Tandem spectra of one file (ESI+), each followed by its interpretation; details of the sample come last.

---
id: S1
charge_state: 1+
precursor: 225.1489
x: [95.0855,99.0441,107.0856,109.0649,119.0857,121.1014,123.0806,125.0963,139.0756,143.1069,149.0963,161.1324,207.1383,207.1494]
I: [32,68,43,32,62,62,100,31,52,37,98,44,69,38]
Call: Ion formula C13H21O3+; adduct and structure open. Estimated probability 1.00. Retention time: 2.5 min.

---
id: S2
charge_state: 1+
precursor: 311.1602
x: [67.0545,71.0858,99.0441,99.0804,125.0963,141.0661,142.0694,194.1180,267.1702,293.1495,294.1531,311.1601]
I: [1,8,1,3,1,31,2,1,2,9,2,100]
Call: Level 4: C15H22N2O5 | [M+H]+. Retention time: 2.6 min.

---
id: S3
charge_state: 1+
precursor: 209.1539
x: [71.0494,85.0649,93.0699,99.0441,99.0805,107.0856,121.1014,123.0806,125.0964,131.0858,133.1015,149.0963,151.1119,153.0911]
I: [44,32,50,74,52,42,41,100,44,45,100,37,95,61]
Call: Ion formula C13H21O2+; adduct and structure open. Estimated probability 1.00. Retention time: 2.7 min.

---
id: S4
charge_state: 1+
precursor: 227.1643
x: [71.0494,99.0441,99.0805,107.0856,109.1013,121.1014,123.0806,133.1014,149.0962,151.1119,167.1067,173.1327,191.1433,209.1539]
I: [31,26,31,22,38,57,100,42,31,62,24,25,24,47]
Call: Ion formula C13H23O3+; adduct and structure open. Estimated probability 1.00. Retention time: 2.7 min.

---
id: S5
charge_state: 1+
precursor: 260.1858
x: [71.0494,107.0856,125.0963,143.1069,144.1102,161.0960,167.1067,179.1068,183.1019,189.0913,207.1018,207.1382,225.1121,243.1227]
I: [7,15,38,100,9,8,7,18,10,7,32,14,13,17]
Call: C13H26NO4+; most likely C13H22O4 as [M+NH4]+. No structure assigned. Estimated probability 0.92. Retention time: 2.7 min.

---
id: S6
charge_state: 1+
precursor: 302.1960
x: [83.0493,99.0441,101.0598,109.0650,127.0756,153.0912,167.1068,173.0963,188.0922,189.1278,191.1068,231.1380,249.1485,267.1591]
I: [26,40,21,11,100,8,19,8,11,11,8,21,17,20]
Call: C15H28NO5+; most likely C15H24O5 as [M+NH4]+. No structure assigned. Estimated probability 0.96. Retention time: 2.8 min.
Ranked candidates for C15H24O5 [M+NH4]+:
- 14-hydroxypentadecane-2,5,8,11-tetrone, CC(=O)CCC(=O)CCC(=O)CCC(=O)CCC(C)O, p=0.15
- not listed, p=0.85

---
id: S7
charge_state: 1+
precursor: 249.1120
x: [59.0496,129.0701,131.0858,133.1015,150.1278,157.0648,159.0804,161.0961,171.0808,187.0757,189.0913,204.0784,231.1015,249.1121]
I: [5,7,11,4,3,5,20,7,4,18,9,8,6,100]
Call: Ion formula C14H17O4+; adduct and structure open. Estimated probability 1.00. Retention time: 2.8 min.

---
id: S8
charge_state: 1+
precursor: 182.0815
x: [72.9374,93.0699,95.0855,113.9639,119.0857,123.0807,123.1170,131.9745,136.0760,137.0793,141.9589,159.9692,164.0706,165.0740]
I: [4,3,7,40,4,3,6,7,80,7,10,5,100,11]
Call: Fragment formulas: 164.0706 C9H10NO2+, 136.0760 C8H10NO+, 95.0855 C7H11+. C9H12NO3+; most likely C9H11NO3 as [M+H]+. No structure assigned. Estimated probability 0.90. Retention time: 2.9 min.

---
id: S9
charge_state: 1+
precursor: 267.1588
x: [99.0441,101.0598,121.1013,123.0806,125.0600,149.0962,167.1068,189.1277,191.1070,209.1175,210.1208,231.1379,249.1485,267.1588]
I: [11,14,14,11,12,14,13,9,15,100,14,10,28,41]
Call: Main product ions: 249.1485 C15H21O3+, 209.1175 C12H17O3+, 191.1070 C12H15O2+, 149.0962 C10H13O+. Ion formula C15H23O4+; adduct and structure open. Estimated probability 1.00. Retention time: 3.0 min.

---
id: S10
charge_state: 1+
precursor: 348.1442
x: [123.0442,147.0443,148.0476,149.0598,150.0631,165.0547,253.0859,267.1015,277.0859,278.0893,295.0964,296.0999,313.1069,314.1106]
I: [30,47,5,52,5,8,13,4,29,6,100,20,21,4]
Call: C18H22NO6+; most likely C18H18O6 as [M+NH4]+. No structure assigned. Estimated probability 0.99. Retention time: 3.0 min.
Ranked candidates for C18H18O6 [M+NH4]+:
- O=C(O)CC(c1cccc(O)c1)C(CC(=O)O)c1cccc(O)c1 (in silico), p=0.12
- O=C(O)CCc1ccc(Oc2cc(CCC(=O)O)ccc2O)cc1, p=0.04
- not listed, p=0.84

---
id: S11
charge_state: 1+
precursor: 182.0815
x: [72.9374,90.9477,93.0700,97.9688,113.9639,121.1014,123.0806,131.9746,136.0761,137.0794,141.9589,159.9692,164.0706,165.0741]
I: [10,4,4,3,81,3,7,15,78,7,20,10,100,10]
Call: C9H12NO3+; most likely C9H11NO3 as [M+H]+. No structure assigned. Estimated probability 0.90. Retention time: 3.1 min.

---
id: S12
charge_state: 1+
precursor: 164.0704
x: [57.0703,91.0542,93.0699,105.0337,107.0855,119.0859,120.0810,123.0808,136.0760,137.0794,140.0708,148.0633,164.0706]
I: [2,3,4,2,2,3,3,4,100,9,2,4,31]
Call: Ion formula C9H10NO2+; adduct and structure open. Estimated probability 0.98. Retention time: 3.1 min.
Ranked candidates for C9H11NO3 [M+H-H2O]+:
- Tyrosine, NC(Cc1ccc(O)cc1)C(=O)O, p=0.15
- 2-(2-imino-6-oxocyclohexylidene)propanoic acid, CC(C(=O)O)=C1C(=N)CCCC1=O, p=0.05
- CC(=O)c1c(CO)cnc(C)c1O, p=0.04
- 3-Hydroxyphenylalanine, NC(Cc1cccc(O)c1)C(=O)O, p=0.03
- not listed, p=0.73

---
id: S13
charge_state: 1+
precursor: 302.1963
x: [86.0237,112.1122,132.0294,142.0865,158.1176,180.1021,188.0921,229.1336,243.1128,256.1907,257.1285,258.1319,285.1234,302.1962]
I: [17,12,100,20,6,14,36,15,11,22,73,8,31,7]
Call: C15H28NO5+; most likely C15H27NO5 as [M+H]+. No structure assigned. Likely class: Carboxylic acids and derivatives. Estimated probability 0.95. Retention time: 3.2 min.

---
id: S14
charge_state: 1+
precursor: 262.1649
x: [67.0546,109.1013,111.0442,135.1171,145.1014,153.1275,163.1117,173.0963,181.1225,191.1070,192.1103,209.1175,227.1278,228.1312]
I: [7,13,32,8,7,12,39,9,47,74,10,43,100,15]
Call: C12H24NO5+; most likely C12H20O5 as [M+NH4]+. No structure assigned. Estimated probability 0.99. Retention time: 3.2 min.
Ranked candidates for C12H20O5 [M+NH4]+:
- 4-Oxododecanedioic acid, O=C(O)CCCCCCCC(=O)CCC(=O)O, p=0.30
- 6-Oxododecanedioic acid, O=C(O)CCCCCC(=O)CCCCC(=O)O, p=0.04
- not listed, p=0.66

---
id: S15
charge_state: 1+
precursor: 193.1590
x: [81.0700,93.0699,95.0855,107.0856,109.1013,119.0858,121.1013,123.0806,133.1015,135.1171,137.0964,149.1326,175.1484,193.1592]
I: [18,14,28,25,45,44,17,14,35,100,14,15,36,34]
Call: Fragment formulas: 135.1171 C10H15+, 109.1013 C8H13+. Ion formula C13H21O+; adduct and structure open. Estimated probability 1.00. Retention time: 3.4 min.

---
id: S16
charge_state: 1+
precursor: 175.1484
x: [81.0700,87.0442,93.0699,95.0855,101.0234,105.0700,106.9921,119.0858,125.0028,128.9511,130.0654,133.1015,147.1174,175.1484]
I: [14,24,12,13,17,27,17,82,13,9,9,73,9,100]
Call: Ion formula C13H19+; adduct and structure open. Estimated probability 0.97. Retention time: 3.4 min.

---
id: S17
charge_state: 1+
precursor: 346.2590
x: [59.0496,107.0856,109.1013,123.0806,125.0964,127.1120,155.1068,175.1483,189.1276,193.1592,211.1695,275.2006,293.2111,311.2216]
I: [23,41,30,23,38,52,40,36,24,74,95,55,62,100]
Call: Assigned ions: 311.2216 C18H31O4+, 211.1695 C13H23O2+. C18H36NO5+; most likely C18H32O5 as [M+NH4]+. No structure assigned. Estimated probability 0.92. Retention time: 3.5 min.

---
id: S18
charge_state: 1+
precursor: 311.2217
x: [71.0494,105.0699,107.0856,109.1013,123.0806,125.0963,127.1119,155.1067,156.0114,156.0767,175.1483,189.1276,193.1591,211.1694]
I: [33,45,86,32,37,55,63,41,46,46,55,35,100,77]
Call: Fragments: 193.1591 C13H21O+, 107.0856 C8H11+. Ion formula C18H31O4+; adduct and structure open. Estimated probability 1.00. Retention time: 3.5 min.

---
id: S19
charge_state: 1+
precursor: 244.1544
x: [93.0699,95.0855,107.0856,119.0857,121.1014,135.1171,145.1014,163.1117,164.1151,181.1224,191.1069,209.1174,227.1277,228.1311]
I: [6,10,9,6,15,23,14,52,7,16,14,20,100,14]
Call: Ion formula C12H22NO4+; adduct and structure open. Estimated probability 1.00. Retention time: 3.6 min.

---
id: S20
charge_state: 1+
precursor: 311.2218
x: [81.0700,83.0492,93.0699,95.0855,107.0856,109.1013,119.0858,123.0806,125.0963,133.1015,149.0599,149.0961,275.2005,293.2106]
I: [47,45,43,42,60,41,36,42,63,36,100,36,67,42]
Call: Main product ions: 275.2005 C18H27O2+, 149.0599 C9H9O2+, 125.0963 C8H13O+, 107.0856 C8H11+, 83.0492 C5H7O+, 81.0700 C6H9+. Ion formula C18H31O4+; adduct and structure open. Estimated probability 0.99. Retention time: 3.7 min.

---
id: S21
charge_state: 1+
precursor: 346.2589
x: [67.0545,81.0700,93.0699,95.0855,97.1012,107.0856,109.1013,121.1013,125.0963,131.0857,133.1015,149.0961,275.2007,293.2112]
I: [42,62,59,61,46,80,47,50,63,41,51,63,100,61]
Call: Ion formula C18H36NO5+; adduct and structure open. Estimated probability 1.00. Retention time: 3.7 min.

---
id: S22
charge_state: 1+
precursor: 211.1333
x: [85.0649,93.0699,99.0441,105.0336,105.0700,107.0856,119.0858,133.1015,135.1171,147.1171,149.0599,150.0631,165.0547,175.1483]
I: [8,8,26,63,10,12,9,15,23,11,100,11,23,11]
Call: Ion formula C12H19O3+; adduct and structure open. Estimated probability 1.00. Retention time: 3.8 min.

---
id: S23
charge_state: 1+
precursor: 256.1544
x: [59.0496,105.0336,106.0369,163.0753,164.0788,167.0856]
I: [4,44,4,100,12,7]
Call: Ion formula C13H22NO4+; adduct and structure open. Likely class: Benzene and substituted derivatives. Estimated probability 1.00. Retention time: 3.8 min.

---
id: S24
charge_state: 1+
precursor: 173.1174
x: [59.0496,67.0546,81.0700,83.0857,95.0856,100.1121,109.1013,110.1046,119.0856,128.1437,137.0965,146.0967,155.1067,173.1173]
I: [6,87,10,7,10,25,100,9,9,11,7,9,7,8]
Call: Assigned ions: 109.1013 C8H13+, 67.0546 C5H7+. C9H17O3+; most likely C9H16O3 as [M+H]+. No structure assigned. Estimated probability 0.94. Retention time: 3.9 min.

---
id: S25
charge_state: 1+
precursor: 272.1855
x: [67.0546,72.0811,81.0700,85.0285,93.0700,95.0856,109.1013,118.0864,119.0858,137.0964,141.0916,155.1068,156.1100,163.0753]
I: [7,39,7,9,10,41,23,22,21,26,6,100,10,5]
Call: Fragment formulas: 155.1068 C9H15O2+, 95.0856 C7H11+. C14H26NO4+; most likely C14H25NO4 as [M+H]+. No structure assigned. Likely class: Carboxylic acids and derivatives. Estimated probability 0.94. Retention time: 3.9 min.

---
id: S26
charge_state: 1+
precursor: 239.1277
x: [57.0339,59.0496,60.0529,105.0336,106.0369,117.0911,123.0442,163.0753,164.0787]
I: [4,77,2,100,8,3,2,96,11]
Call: C13H19O4+; most likely C13H18O4 as [M+H]+. No structure assigned. Estimated probability 0.99. Retention time: 3.9 min.
Ranked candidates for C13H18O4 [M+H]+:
- 1-(1-hydroxypropan-2-yloxy)propan-2-yl benzoate, CC(CO)OCC(C)OC(=O)c1ccccc1, p=0.05
- 3-(3-hydroxypropoxy)propyl benzoate, O=C(OCCCOCCCO)c1ccccc1, p=0.04
- 1-(2-hydroxypropoxy)propan-2-yl benzoate, CC(O)COCC(C)OC(=O)c1ccccc1, p=0.03
- not listed, p=0.88

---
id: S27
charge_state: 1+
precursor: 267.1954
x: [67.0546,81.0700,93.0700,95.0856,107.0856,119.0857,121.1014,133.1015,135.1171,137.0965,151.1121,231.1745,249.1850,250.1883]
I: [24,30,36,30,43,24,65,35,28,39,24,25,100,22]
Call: Assigned ions: 249.1850 C16H25O2+, 137.0965 C9H13O+, 133.1015 C10H13+, 121.1014 C9H13+, 107.0856 C8H11+, 93.0700 C7H9+. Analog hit: FA 18:2;O3 | [M+H-2H2O]+ | delta -26.0157 | -C2H2. That gives C16H27O3+. The formula is firmer than the structure. Retention time: 3.9 min.

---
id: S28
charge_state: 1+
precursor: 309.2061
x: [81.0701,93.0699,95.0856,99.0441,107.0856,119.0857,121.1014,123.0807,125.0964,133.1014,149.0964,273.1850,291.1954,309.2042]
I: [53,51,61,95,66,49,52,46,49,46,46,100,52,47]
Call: Ion formula C18H29O4+; adduct and structure open. Estimated probability 1.00. Retention time: 4.0 min.

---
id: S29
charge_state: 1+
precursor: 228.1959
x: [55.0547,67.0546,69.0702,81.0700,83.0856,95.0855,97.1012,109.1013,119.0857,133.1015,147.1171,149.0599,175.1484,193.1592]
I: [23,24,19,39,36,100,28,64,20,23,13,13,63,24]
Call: Ion formula C13H26NO2+; adduct and structure open. Estimated probability 1.00. Retention time: 4.0 min.

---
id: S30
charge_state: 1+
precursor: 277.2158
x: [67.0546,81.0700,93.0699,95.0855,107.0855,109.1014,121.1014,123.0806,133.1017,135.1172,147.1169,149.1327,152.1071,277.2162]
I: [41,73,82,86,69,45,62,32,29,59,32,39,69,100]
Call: Ion formula C18H29O2+; adduct and structure open. Estimated probability 1.00. Retention time: 4.0 min.

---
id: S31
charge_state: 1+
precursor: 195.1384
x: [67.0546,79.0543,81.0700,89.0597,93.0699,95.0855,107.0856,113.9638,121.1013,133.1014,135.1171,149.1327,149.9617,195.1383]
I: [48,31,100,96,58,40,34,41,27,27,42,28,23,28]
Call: Ion formula C12H19O2+; adduct and structure open. Estimated probability 1.00. Retention time: 4.1 min.

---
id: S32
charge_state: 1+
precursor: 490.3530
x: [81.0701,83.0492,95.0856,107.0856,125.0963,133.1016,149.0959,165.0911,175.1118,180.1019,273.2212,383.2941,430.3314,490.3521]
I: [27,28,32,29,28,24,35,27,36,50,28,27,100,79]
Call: Best ion formula, uncertain: C29H48NO5+. Estimated probability 0.65. Retention time: 4.1 min.

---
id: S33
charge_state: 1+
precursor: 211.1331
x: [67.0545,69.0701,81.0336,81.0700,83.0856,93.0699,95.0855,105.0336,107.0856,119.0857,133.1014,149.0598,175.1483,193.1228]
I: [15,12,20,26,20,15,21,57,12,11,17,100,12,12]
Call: Ion formula C12H19O3+; adduct and structure open. Estimated probability 1.00. Retention time: 4.1 min.

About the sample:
Organism or sample type: Homo sapiens
Mass spectrometer: Q Exactive
Study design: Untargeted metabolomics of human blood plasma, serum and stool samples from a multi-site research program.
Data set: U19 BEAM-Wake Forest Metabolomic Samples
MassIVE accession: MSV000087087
